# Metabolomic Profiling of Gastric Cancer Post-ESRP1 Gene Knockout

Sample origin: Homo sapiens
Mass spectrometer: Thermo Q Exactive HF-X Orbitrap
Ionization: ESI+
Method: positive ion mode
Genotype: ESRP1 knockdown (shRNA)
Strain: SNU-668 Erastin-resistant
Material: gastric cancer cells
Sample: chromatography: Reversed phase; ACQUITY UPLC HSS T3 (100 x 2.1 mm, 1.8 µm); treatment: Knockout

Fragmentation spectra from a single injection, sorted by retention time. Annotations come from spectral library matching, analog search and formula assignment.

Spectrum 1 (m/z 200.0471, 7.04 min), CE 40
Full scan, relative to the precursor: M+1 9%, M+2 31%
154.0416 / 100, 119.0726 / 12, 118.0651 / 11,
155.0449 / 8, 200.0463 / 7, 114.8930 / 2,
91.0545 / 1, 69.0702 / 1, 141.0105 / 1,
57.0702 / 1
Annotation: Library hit: Fenclonine; C9H10ClNO2; [M+H]+; C(c1ccc(Cl)cc1)C(N)C(=O)O.
Peaks: m/z 118.0651 C8H8N+; m/z 119.0726 C8H9N+•; m/z 141.0105 C7H6ClO+; m/z 154.0416 C8H9ClN+; m/z 200.0463 C9H11ClNO2+ (precursor)

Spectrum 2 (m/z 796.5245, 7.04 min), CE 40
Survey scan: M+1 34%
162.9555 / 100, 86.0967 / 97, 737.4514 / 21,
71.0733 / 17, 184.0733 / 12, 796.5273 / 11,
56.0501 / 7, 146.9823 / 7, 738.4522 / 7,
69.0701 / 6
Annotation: Lipid PC 34:2 (C42H80NO8P, [M+K]+); chains and positions are not fixed. Another ion of the same compound would help confirm this. Estimated probability 0.91.
Peaks: m/z 56.0501 C3H6N+; m/z 69.0701 C5H9+; m/z 86.0967 C5H12N+; m/z 162.9555 C2H5KO4P+; m/z 737.4514 C39H71KO8P+; m/z 796.5273 C42H80KNO8P+ (precursor)

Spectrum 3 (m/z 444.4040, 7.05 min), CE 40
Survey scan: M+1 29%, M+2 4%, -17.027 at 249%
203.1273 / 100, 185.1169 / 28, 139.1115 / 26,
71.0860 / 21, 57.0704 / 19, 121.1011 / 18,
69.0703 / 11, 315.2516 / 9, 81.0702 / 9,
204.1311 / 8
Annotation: Ion formula C26H54NO4+; adduct and structure open. Estimated probability 1.00.
Peaks: m/z 57.0704 C4H9+; m/z 69.0703 C5H9+; m/z 71.0860 C5H11+; m/z 81.0702 C6H9+; m/z 121.1011 C9H13+; m/z 139.1115 C9H15O+; m/z 185.1169 C10H17O3+; m/z 203.1273 C10H19O4+
